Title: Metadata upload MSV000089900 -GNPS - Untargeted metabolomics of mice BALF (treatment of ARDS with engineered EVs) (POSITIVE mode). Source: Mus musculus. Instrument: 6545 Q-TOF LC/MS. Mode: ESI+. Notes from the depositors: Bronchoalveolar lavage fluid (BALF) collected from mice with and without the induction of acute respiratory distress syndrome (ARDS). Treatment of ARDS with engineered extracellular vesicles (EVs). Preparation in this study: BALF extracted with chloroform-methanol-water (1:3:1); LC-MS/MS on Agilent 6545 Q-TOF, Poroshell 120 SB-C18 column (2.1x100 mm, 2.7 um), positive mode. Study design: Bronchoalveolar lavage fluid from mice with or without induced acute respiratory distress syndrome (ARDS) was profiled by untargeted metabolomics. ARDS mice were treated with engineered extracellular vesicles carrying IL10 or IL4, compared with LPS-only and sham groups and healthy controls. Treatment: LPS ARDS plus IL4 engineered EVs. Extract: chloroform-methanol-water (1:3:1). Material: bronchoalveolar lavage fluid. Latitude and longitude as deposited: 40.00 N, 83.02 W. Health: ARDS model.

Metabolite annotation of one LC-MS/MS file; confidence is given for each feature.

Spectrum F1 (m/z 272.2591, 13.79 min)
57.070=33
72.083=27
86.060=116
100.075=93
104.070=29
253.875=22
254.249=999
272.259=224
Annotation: C16H34NO2+; most likely C16H33NO2 as [M+H]+. No structure assigned. Estimated probability 0.80.
Chance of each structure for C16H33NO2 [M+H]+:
CCCCCCCCCCCCN1CCOC(O)C1 (in silico) 11%
other 89%
Peak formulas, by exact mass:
86.060: C4H8NO+ (loss of C12H26O)
100.075: C5H10NO+ (loss of C11H24O)
254.249: C16H32NO+ (loss of H2O)
272.259: precursor

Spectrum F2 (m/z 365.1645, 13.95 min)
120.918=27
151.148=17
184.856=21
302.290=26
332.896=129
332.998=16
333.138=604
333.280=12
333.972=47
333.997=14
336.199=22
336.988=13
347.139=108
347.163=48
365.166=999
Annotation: Not annotated.

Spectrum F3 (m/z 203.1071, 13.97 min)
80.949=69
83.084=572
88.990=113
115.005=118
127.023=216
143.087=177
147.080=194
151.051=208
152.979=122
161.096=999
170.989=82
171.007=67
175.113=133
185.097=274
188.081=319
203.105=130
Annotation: Ion formula C13H15O2+; adduct and structure open. Estimated probability 0.93.
Peak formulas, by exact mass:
83.084: C6H11+ (loss of C7H4O2)
143.087: C11H11+ (loss of C2H4O2)
147.080: C10H11O+ (loss of C3H4O)
161.096: C11H13O+ (loss of C2H2O)
175.113: C12H15O+ (loss of CO)
185.097: C13H13O+ (loss of H2O)
203.105: precursor

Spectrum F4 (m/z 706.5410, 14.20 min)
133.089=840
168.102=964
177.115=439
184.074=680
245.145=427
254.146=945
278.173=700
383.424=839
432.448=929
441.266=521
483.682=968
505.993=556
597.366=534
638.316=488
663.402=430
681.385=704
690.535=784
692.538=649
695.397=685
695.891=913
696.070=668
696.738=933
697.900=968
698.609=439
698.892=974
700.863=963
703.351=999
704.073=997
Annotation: PC 30:0, C38H76NO8P, [M+H]+; phosphatidylcholine by its class-specific fragments.
Peak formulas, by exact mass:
168.102: C9H14NO2+
278.173: C16H24NO3+
383.424: C26H55O+
441.266: C20H42O8P+

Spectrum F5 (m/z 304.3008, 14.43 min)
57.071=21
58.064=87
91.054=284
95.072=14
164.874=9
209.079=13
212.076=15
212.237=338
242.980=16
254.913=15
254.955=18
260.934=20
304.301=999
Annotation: Benzododecinium, CCCCCCCCCCCC[N+](C)(C)Cc1ccccc1 or a close isomer (C21H38N, [M]+). Class: Benzene and substituted derivatives. Estimated probability 0.94.
Chance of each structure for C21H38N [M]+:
Benzododecinium, CCCCCCCCCCCC[N+](C)(C)Cc1ccccc1 94%
other 6%
Peak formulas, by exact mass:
57.071: C4H9+
58.064: C3H8N+
91.054: C7H7+
212.237: C14H30N+ (loss of C7H8)
304.301: precursor

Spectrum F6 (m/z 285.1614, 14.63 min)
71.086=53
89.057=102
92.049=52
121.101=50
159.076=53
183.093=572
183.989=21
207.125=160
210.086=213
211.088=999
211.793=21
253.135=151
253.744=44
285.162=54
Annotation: C17H21N2O2+; most likely C17H20N2O2 as [M+H]+. No structure assigned. Estimated probability 0.92.
Peak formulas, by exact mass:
71.086: C5H11+
92.049: C6H6N+ (loss of C11H15NO2)
121.101: C9H13+ (loss of C8H8N2O2)
183.093: C12H11N2+ (loss of C5H10O2)
211.088: C13H11N2O+ (loss of C4H10O)
253.135: C16H17N2O+ (loss of CH4O)
285.162: precursor

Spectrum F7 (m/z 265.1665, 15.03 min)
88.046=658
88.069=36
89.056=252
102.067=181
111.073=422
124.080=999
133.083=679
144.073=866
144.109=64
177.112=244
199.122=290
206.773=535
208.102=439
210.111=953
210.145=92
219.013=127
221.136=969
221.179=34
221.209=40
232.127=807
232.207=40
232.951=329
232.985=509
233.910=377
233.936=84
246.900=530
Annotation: No annotation.

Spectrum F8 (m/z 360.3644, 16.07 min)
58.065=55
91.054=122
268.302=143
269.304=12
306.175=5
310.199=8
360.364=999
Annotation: Cetalkonium, CCCCCCCCCCCCCCCC[N+](C)(C)Cc1ccccc1 or a close isomer (C25H46N, [M]+). Class: Benzene and substituted derivatives. Estimated probability 0.96.
Chance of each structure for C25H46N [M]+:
Cetalkonium, CCCCCCCCCCCCCCCC[N+](C)(C)Cc1ccccc1 96%
other 4%
Peak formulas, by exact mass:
58.065: C3H8N+
91.054: C7H7+
268.302: C18H38N+ (loss of C7H8)
360.364: precursor

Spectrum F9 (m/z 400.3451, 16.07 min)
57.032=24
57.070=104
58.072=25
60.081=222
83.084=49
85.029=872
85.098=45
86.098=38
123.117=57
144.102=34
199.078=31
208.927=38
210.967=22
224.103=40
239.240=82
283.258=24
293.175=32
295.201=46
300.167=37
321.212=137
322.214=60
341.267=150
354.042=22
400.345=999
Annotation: [M+H]+ of CAR 16:0, C23H45NO4 (rule-based lipid annotation).
Peak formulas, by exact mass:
57.070: C4H9+
60.081: C3H10N+
83.084: C6H11+
85.029: C4H5O2+
86.098: C5H12N+
123.117: C9H15+
341.267: C20H37O4+ (loss of C3H9N)
400.345: precursor

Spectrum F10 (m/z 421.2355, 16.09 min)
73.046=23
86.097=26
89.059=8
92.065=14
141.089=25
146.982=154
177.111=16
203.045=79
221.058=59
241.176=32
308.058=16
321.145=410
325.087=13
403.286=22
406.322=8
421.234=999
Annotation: Tentative: Tri(butoxyethyl)phosphate (C18H39O7P, [M+Na]+), CCCCOCCOP(=O)(OCCOCCCC)OCCOCCCC, or a close isomer. Compound class: Organic acids and derivatives > Organic phosphoric acids and derivatives.
Peak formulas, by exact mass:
241.176: C12H26NaO3+ (loss of C6H13O4P)
321.145: C12H27NaO6P+ (loss of C6H12O)
421.234: precursor

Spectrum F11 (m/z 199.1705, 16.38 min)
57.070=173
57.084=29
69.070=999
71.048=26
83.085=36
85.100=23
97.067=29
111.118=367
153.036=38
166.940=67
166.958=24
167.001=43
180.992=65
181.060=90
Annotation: Ion formula C12H23O2+; adduct and structure open. Estimated probability 1.00.
Chance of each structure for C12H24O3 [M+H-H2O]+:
CC(C)C(=O)OCC(C)(C)C(O)C(C)C 16%
other 84%
Peak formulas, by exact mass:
57.070: C4H9+ (loss of C8H14O2)
69.070: C5H9+ (loss of C7H14O2)
111.118: C8H15+ (loss of C4H8O2)

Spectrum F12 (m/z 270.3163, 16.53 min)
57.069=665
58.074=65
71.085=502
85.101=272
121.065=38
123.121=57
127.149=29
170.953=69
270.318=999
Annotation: Ion formula C18H40N+; adduct and structure open. Class: Organonitrogen compounds. Estimated probability 1.00.
Peak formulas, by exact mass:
57.069: C4H9+
71.085: C5H11+ (loss of C13H29N)
85.101: C6H13+ (loss of C12H27N)
127.149: C9H19+ (loss of C9H21N)
270.318: precursor

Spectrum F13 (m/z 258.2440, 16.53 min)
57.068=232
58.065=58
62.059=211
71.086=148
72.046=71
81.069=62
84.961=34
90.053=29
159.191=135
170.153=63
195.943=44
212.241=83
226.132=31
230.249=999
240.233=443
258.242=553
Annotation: C15H32NO2+; most likely C15H31NO2 as [M+H]+. No structure assigned. Class: Carboxylic acids and derivatives. Estimated probability 0.91.
Chance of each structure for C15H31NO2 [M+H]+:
CCCCCCCCCCCCN(C=O)CCO (in silico) 20%
other 80%
Peak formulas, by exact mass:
57.068: C4H9+
58.065: C3H8N+
62.059: C2H8NO+ (loss of C13H24O)
71.086: C5H11+ (loss of C10H21NO2)
81.069: C6H9+ (loss of C9H23NO2)
170.153: C10H20NO+ (loss of C5H12O)
230.249: C14H32NO+ (loss of CO)
240.233: C15H30NO+ (loss of H2O)
258.242: precursor

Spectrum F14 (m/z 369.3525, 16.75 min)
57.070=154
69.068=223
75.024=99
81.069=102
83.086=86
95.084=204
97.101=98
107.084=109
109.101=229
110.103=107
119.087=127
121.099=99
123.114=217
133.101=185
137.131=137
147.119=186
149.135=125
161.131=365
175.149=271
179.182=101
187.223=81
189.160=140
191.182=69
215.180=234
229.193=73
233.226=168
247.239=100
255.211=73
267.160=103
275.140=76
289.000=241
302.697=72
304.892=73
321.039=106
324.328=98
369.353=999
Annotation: Ion formula C27H45+; adduct and structure open. Class: Steroids and steroid derivatives. Estimated probability 0.93.
Chance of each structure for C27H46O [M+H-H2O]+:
Cholesterol, CC(C)CCCC(C)C1CCC2C3CC=C4CC(O)CCC4(C)C3CCC12C 7%
CC(C)CCCC(C)C1CCC2C3C(O)CC4=CCCCC4(C)C3CCC12C 4%
5alpha-cholest-7-en-3beta-ol, CC(C)CCCC(C)C1CCC2C3=CCC4CC(O)CCC4(C)C3CCC21C 3%
other 86%
Peak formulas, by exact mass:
57.070: C4H9+
69.068: C5H9+
81.069: C6H9+
83.086: C6H11+
95.084: C7H11+
97.101: C7H13+
107.084: C8H11+
109.101: C8H13+
119.087: C9H11+
133.101: C10H13+
137.131: C10H17+
161.131: C12H17+
175.149: C13H19+ (loss of C14H26)
215.180: C16H23+ (loss of C11H22)
229.193: C17H25+ (loss of C10H20)
233.226: C17H29+ (loss of C10H16)
247.239: C18H31+ (loss of C9H14)
255.211: C19H27+ (loss of C8H18)
369.353: precursor

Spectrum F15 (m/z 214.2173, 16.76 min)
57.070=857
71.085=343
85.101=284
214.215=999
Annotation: Ion formula C13H28NO+; adduct and structure open. Estimated probability 1.00.
Peak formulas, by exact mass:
57.070: C4H9+ (loss of C9H19NO)
71.085: C5H11+ (loss of C8H17NO)
85.101: C6H13+ (loss of C7H15NO)
214.215: precursor

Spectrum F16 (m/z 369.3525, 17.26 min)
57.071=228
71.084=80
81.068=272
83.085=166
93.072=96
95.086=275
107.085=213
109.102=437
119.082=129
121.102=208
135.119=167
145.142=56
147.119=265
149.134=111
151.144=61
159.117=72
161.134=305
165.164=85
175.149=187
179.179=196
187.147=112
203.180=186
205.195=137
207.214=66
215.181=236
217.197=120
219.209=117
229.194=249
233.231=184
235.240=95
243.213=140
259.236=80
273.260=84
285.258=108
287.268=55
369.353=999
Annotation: Ion formula C27H45+; adduct and structure open. Class: Steroids and steroid derivatives. Estimated probability 1.00.
Peak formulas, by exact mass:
57.071: C4H9+
71.084: C5H11+
81.068: C6H9+
83.085: C6H11+
95.086: C7H11+
107.085: C8H11+
109.102: C8H13+
121.102: C9H13+
147.119: C11H15+
159.117: C12H15+
161.134: C12H17+
165.164: C12H21+
175.149: C13H19+ (loss of C14H26)
179.179: C13H23+ (loss of C14H22)
187.147: C14H19+ (loss of C13H26)
203.180: C15H23+ (loss of C12H22)
205.195: C15H25+ (loss of C12H20)
215.181: C16H23+ (loss of C11H22)
217.197: C16H25+ (loss of C11H20)
219.209: C16H27+ (loss of C11H18)
229.194: C17H25+ (loss of C10H20)
235.240: C17H31+ (loss of C10H14)
243.213: C18H27+ (loss of C9H18)
273.260: C20H33+ (loss of C7H12)
285.258: C21H33+ (loss of C6H12)
369.353: precursor

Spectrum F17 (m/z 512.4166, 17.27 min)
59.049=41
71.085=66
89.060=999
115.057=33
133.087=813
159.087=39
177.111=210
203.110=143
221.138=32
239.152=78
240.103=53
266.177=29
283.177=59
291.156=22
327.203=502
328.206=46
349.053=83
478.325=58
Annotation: C26H58NO8+; most likely C26H54O8 as [M+NH4]+. No structure assigned. Class: Organooxygen compounds. Estimated probability 0.93.
Chance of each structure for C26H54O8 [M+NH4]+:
Dodecylheptaglycol, CCCCCCCCCCCCOCCOCCOCCOCCOCCOCCOCCO 30%
CCCCCCCCCCC(C)OCCOCCOCCOCCOCCOCCOCCO (in silico) 5%
other 65%
Peak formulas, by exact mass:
59.049: C3H7O+
71.085: C5H11+
89.060: C4H9O2+
133.087: C6H13O3+
177.111: C8H17O4+
283.177: C12H27O7+
327.203: C14H31O8+ (loss of C12H27N)

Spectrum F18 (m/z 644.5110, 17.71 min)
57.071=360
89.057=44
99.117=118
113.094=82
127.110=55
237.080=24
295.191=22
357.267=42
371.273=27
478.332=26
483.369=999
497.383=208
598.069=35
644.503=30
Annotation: C36H70NO8+; most likely C36H66O8 as [M+NH4]+. No structure assigned. Estimated probability 0.97.
Chance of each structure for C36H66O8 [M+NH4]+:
2,3,4-tris(2-ethylhexanoyloxy)butyl 2-ethylhexanoate, CCCCC(CC)C(=O)OCC(OC(=O)C(CC)CCCC)C(COC(=O)C(CC)CCCC)OC(=O)C(CC)CCCC 19%
CCCCC(CC)C(=O)OCC(COC(=O)C(CC)CCC)(COC(=O)C(CC)CCCC)COC(=O)C(CC)CCCC (in silico) 16%
other 65%
Peak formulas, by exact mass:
57.071: C4H9+
99.117: C7H15+
127.110: C8H15O+
357.267: C20H37O5+
483.369: C28H51O6+ (loss of C8H19NO2)
497.383: C29H53O6+ (loss of C7H17NO2)
644.503: precursor

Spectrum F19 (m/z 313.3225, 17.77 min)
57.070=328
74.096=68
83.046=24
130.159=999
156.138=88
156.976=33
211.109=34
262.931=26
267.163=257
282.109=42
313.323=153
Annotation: C19H41N2O+; most likely C19H40N2O as [M+H]+. No structure assigned. Class: Organic carbonic acids and derivatives. Estimated probability 0.97.
Chance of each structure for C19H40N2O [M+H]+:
1,1-dibutyl-3-decylurea, CCCCCCCCCCNC(=O)N(CCCC)CCCC 28%
other 72%
Peak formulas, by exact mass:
57.070: C4H9+
74.096: C4H12N+
130.159: C8H20N+ (loss of C11H21NO)
156.138: C9H18NO+ (loss of C10H23N)
313.323: precursor

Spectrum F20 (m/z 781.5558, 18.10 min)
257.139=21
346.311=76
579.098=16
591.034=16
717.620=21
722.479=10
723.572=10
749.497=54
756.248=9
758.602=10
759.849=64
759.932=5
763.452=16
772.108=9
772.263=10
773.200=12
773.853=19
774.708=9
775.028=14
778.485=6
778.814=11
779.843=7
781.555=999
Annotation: No confident match or formula.

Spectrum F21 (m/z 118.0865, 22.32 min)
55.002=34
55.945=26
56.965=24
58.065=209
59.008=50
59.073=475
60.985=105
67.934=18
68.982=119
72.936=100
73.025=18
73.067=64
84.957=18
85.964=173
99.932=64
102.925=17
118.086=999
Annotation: Ion formula C5H12NO2+; adduct and structure open. Estimated probability 0.98.
Peak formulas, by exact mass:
58.065: C3H8N+ (loss of C2H4O2)
73.067: C4H9O+ (loss of CH3NO)
118.086: precursor
